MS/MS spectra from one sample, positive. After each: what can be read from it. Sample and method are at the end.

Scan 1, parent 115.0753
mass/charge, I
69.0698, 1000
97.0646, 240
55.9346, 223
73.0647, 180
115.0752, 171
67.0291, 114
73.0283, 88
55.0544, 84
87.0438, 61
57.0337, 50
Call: Fragments: 97.0646 C6H9O+, 87.0438 C4H7O2+, 73.0647 C4H9O+, 73.0283 C3H5O2+, 69.0698 C5H9+, 55.0544 C4H7+. Ion C6H11O2+, likely [M+H]+ of C6H10O2; structure open. Confidence 0.85. Elutes at 67 s.
Possible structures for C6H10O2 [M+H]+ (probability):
- 5-Hexanolide, CC1CCCC(=O)O1, p=0.07
- 3-hexenoic acid, CCC=CCC(=O)O, p=0.05
- Caprolactone, O=C1CCCCCO1, p=0.04
- 4-propan-2-yloxetan-2-one, CC(C)C1CC(=O)O1, p=0.03
- 4-ethyl-4-methyloxetan-2-one, CCC1(C)CC(=O)O1, p=0.03
- none of these, p=0.78

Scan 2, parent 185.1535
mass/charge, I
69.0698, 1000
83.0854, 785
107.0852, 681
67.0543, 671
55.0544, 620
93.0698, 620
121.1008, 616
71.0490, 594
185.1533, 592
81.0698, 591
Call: Assigned ions: 107.0852 C8H11+, 83.0854 C6H11+, 69.0698 C5H9+, 67.0543 C5H7+. Composition C11H21O2+; not identified further. Confidence 1.00. Elutes at 68 s.

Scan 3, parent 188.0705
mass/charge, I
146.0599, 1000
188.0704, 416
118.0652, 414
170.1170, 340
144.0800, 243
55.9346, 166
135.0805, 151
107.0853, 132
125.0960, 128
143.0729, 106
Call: Fragment formulas: 146.0599 C9H8NO+, 144.0800 C10H10N+, 118.0652 C8H8N+. Composition C11H10NO2+; not identified further. Confidence 1.00. Elutes at 95 s.

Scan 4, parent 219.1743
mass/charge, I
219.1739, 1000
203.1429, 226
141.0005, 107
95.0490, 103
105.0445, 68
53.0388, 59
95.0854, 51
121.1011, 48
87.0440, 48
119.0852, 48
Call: Main product ions: 203.1429 C14H19O+, 95.0490 C6H7O+, 53.0388 C4H5+. Composition C15H23O+; not identified further. Confidence 1.00. Elutes at 103 s.
Possible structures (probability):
- 3,5-Di-tert-butyl-4-hydroxybenzyl alcohol, CC(C)(C)c1cc(CO)cc(C(C)(C)C)c1O as [M+H-H2O]+, p=0.19
- Muurolladie-3-One, CC1=CC2C(CC1=O)C(C)=CCC2C(C)C as [M+H]+, p=0.04
- none of these, p=0.77

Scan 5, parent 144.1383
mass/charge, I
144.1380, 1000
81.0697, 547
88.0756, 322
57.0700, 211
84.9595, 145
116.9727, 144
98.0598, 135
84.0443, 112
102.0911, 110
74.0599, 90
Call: Assigned ions: 88.0756 C4H10NO+, 81.0697 C6H9+, 57.0700 C4H9+. Ion C8H18NO+, likely [M+H]+ of C8H17NO; structure open. Confidence 0.97. Elutes at 109 s.
Possible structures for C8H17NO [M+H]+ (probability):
- Octanamide, CCCCCCCC(N)=O, p=0.39
- 6-methylheptanamide, CC(C)CCCCC(N)=O, p=0.03
- none of these, p=0.58

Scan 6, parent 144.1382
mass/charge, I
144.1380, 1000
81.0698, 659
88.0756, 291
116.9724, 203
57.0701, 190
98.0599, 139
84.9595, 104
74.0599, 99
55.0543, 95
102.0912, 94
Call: Peaks explained: 88.0756 C4H10NO+, 81.0698 C6H9+, 57.0701 C4H9+. Ion C8H18NO+, likely [M+H]+ of C8H17NO; structure open. Confidence 0.97. Elutes at 134 s.
Possible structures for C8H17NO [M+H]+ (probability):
- Octanamide, CCCCCCCC(N)=O, p=0.39
- 6-methylheptanamide, CC(C)CCCCC(N)=O, p=0.03
- none of these, p=0.58

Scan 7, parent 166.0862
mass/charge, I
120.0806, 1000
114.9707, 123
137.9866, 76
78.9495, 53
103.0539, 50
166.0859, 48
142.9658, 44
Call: Fragments: 120.0806 C8H10N+, 103.0539 C8H7+. Composition C9H12NO2+; not identified further. Confidence 1.00. Elutes at 134 s.

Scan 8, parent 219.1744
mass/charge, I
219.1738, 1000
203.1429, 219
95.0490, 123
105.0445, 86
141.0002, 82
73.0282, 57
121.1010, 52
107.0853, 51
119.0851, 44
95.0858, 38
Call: Fragment formulas: 203.1429 C14H19O+, 121.1010 C9H13+, 119.0851 C9H11+, 107.0853 C8H11+, 95.0858 C7H11+, 95.0490 C6H7O+. Composition C15H23O+; not identified further. Confidence 1.00. Elutes at 143 s.
Possible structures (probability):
- 3,5-Di-tert-butyl-4-hydroxybenzyl alcohol, CC(C)(C)c1cc(CO)cc(C(C)(C)C)c1O as [M+H-H2O]+, p=0.19
- Muurolladie-3-One, CC1=CC2C(CC1=O)C(C)=CCC2C(C)C as [M+H]+, p=0.04
- none of these, p=0.77

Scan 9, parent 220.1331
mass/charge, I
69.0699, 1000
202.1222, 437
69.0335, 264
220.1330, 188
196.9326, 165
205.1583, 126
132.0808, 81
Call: Composition C13H18NO2+; not identified further. Confidence 0.90. Elutes at 180 s.

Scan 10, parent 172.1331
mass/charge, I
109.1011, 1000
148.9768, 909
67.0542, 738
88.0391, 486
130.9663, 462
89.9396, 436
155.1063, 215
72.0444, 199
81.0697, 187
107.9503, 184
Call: Peaks explained: 155.1063 C9H15O2+, 109.1011 C8H13+, 67.0542 C5H7+. Composition C9H18NO2+; not identified further. Confidence 0.92. Elutes at 185 s.

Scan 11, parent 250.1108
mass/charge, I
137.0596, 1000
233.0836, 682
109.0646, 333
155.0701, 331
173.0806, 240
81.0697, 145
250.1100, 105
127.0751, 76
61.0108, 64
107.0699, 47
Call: Ion C10H20NO4S+, likely [M+NH4]+ of C10H16O4S; structure open. Confidence 0.92. Elutes at 188 s.

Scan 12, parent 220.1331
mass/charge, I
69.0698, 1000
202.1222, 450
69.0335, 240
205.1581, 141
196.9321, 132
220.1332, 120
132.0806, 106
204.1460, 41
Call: Assigned ions: 202.1222 C13H16NO+, 132.0806 C9H10N+, 69.0698 C5H9+, 69.0335 C4H5O+. Composition C13H18NO2+; not identified further. Confidence 0.90. Elutes at 210 s.

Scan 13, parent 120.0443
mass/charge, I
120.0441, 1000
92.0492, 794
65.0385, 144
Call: Fragments: 92.0492 C6H6N+, 65.0385 C5H5+. Best structure, with high confidence: 2-Aminobenzoic acid, Nc1ccccc1C(=O)O (C7H7NO2, [M+H-H2O]+). Confidence 0.94. Elutes at 223 s.
Possible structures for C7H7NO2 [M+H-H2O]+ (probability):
- 2-Aminobenzoic acid, Nc1ccccc1C(=O)O, p=0.94
- none of these, p=0.06

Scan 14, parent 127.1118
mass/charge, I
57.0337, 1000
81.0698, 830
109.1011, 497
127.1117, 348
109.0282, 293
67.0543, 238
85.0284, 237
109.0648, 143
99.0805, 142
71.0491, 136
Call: Fragment formulas: 109.1011 C8H13+, 81.0698 C6H9+, 67.0543 C5H7+, 57.0337 C3H5O+. Composition C8H15O+; not identified further. Confidence 1.00. Elutes at 230 s.

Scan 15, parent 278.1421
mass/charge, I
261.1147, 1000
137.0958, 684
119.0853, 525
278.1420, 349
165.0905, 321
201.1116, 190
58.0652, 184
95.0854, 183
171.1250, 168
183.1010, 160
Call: Peaks explained: 261.1147 C12H21O4S+, 201.1116 C10H17O4+, 165.0905 C10H13O2+, 137.0958 C9H13O+, 119.0853 C9H11+, 95.0854 C7H11+. Composition C12H24NO4S+; not identified further. Confidence 0.99. Elutes at 234 s.

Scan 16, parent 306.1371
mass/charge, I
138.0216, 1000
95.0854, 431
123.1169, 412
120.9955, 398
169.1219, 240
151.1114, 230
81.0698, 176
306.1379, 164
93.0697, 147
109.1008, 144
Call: Fragment formulas: 138.0216 C3H8NO3S+, 123.1169 C9H15+, 95.0854 C7H11+. Composition C13H24NO5S+; not identified further. Confidence 0.97. Elutes at 234 s.

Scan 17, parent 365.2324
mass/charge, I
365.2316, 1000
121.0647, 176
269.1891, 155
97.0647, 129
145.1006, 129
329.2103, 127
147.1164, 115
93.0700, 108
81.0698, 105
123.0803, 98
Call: Fragment formulas: 329.2103 C21H29O3+, 269.1891 C19H25O+, 147.1164 C11H15+, 145.1006 C11H13+, 121.0647 C8H9O+, 97.0647 C6H9O+. Ion C21H33O5+, likely [M+H]+ of C21H32O5; structure open. Class: Steroids and steroid derivatives. Confidence 0.91. Elutes at 238 s.
Possible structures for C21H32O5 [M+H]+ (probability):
- 20alpha-Dihydrocortisol, CC12CCC(=O)C=C1CCC1C2C(O)CC2(C)C1CCC2(O)C(O)CO, p=0.46
- CC12C(=CC(=O)CC1O)CCC1C2CCC2(C)C1CCC2(O)C(O)CO, p=0.08
- none of these, p=0.46

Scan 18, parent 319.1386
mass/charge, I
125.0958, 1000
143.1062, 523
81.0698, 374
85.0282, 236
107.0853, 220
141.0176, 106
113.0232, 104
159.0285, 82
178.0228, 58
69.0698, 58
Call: Main product ions: 143.1062 C8H15O2+, 125.0958 C8H13O+, 85.0282 C4H5O2+, 81.0698 C6H9+. Composition C14H23O8+; not identified further. Confidence 0.99. Elutes at 242 s.

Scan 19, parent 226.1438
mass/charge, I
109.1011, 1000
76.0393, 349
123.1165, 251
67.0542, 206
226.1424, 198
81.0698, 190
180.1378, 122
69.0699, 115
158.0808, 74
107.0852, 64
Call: Fragment formulas: 123.1165 C9H15+, 109.1011 C8H13+, 76.0393 C2H6NO2+. Composition C12H20NO3+; not identified further. Class: Carboxylic acids and derivatives. Confidence 1.00. Elutes at 260 s.

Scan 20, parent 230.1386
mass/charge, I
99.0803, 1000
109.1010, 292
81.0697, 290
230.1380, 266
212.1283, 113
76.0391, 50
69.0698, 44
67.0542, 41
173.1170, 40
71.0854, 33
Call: Fragments: 212.1283 C11H18NO3+, 109.1010 C8H13+, 99.0803 C6H11O+, 81.0697 C6H9+, 76.0391 C2H6NO2+, 69.0698 C5H9+. Composition C11H20NO4+; not identified further. Confidence 1.00. Elutes at 261 s.

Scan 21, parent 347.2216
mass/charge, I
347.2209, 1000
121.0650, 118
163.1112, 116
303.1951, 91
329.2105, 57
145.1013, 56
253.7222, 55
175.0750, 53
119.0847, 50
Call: Composition C21H31O4+; not identified further. Confidence 0.99. Elutes at 307 s.
Possible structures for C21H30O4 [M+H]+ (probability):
- CC12CCC(=O)C=C1CC1(OCCO1)C1C2CCC2(C)C(O)CCC12, p=0.21
- 21-Deoxycortisol, CC(=O)C1(O)CCC2C3CCC4=CC(=O)CCC4(C)C3C(O)CC21C, p=0.19
- 21-hydroxy-5beta-pregnane-3,11,20-trione, CC12CC(=O)C3C(CCC4CC(=O)CCC43C)C1CCC2C(=O)CO, p=0.18
- CC12CC(=O)C3C(CCC4CC5(CCC43C)OCCO5)C1CCC2=O, p=0.09
- CC12CCC3C(CC4OC45CC4(CCC35C)OCCO4)C1CCC2=O, p=0.05
- none of these, p=0.28

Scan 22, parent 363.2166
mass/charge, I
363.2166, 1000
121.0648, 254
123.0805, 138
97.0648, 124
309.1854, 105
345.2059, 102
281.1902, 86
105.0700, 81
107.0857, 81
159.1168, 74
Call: Assigned ions: 123.0805 C8H11O+, 121.0648 C8H9O+. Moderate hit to Hydrocortisone, CC12CCC(=O)C=C1CCC1C2C(O)CC2(C)C1CCC2(O)C(=O)CO; C21H30O5 as [M+H]+. The formula is firmer than the structure. Elutes at 315 s.

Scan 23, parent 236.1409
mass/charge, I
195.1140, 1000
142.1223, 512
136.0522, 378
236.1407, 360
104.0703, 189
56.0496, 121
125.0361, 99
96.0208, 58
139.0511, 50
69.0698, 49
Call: Composition C10H23NO3P+; not identified further. This ion alone may not settle the call. Confidence 0.95. Elutes at 336 s.

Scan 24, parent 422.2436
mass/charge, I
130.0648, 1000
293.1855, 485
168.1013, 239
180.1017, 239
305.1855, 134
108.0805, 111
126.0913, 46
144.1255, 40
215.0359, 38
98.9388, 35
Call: Peaks explained: 293.1855 C16H25N2O3+, 180.1017 C10H14NO2+, 168.1013 C9H14NO2+, 130.0648 C9H8N+. Ion C25H32N3O3+, likely [M+H]+ of C25H31N3O3; structure open. Confidence 0.88. Elutes at 352 s.

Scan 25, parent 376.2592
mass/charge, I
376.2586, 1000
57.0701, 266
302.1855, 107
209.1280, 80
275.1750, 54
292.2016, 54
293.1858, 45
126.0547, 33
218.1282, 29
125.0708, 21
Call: Assigned ions: 302.1855 C17H24N3O2+, 275.1750 C16H23N2O2+, 209.1280 C11H17N2O2+, 57.0701 C4H9+. Composition C21H34N3O3+; not identified further. Confidence 0.97. Elutes at 384 s.

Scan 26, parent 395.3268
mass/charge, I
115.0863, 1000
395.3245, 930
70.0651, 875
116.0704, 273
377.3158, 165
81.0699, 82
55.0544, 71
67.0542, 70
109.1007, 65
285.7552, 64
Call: Assigned ions: 116.0704 C5H10NO2+, 115.0863 C5H11N2O+, 70.0651 C4H8N+. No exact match. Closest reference: FA 16:1 amide of ornithine ([M+H]+ 369.3112), shifted by +26.0157 (+C2H2). So [M+H]+ of C23H42N2O3. Most simply C2H2 more (two carbons and a double bond), position undetermined. Treat the relationship as a lead only. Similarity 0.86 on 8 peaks. Elutes at 405 s.

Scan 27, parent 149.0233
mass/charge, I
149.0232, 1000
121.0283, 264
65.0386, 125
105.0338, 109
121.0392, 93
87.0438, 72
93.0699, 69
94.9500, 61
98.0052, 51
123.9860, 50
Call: Peaks explained: 121.0283 C7H5O2+, 65.0386 C5H5+. Composition C8H5O3+; not identified further. Confidence 1.00. Elutes at 408 s.

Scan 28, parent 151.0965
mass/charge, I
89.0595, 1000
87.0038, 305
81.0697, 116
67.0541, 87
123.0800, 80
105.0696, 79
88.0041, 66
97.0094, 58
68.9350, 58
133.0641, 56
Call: Main product ions: 89.0595 C4H9O2+, 67.0541 C5H7+. Ion C6H15O4+, likely [M+H]+ of C6H14O4; structure open. Confidence 0.90. Elutes at 414 s.
Possible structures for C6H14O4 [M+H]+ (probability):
- Triethylene glycol, OCCOCCOCCO, p=0.32
- none of these, p=0.68

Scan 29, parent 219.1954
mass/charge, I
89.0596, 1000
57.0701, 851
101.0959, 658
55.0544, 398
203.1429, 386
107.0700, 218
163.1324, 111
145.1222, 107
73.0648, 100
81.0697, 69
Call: Assigned ions: 107.0700 C4H11O3+, 101.0959 C6H13O+, 57.0701 C4H9+, 55.0544 C4H7+. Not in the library, but it fragments like Tetraethyleneglycol monobutyl ether (CCCCOCCOCCOCCOCCO) offset by -31.9898 = -O2. Likely C12H26O3, observed as [M+H]+. The formula is firmer than the structure. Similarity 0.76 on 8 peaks. Elutes at 424 s.

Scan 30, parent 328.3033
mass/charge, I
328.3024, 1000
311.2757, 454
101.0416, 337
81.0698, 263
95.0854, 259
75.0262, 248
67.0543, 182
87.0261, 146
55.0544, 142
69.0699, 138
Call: Peaks explained: 311.2757 C20H39S+, 101.0416 C5H9S+, 95.0854 C7H11+, 81.0698 C6H9+. Composition C20H42NS+; not identified further. Confidence 0.96. Elutes at 484 s.

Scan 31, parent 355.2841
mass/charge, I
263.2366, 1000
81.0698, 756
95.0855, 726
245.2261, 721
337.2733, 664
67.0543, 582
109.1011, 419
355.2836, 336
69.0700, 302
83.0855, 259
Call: Neutral losses: H2O (water) to 337.2733. MG 18:2, C21H38O4, [M+H]+ (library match). Double-bond position and branching are not determined. Elutes at 497 s.

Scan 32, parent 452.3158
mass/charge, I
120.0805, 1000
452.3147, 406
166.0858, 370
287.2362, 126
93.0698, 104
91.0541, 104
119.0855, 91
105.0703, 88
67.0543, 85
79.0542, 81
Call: Assigned ions: 166.0858 C9H12NO2+, 120.0805 C8H10N+. C29H41NO3, [M+H]+: FA 20:4 amide of phenylalanine or an isomer (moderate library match). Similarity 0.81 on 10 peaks. Elutes at 513 s.

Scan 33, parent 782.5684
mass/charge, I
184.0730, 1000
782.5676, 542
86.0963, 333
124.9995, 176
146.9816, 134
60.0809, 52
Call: Main product ions: 146.9816 C2H5NaO4P+, 86.0963 C5H12N+, 60.0809 C3H10N+. Composition C42H82NNaO8P+; not identified further. Confidence 0.95. Elutes at 515 s.

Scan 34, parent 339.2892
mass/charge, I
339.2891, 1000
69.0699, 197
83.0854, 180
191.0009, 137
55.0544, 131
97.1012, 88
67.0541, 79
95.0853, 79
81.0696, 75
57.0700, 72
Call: Fragments: 83.0854 C6H11+, 69.0699 C5H9+. Ion C21H39O3+, likely [M+H-H2O]+ of C21H40O4; structure open. Confidence 0.92. Elutes at 521 s.

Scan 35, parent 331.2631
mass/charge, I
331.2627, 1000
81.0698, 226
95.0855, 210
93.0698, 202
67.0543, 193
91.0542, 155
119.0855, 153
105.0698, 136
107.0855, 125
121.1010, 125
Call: Fragment formulas: 119.0855 C9H11+, 95.0855 C7H11+, 93.0698 C7H9+, 91.0542 C7H7+, 81.0698 C6H9+, 67.0543 C5H7+. Composition C22H35O2+; not identified further. Class: Fatty Acyls. Confidence 1.00. Elutes at 525 s.

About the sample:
Organism: Mus musculus
Mass spectrometer: Q Exactive
Data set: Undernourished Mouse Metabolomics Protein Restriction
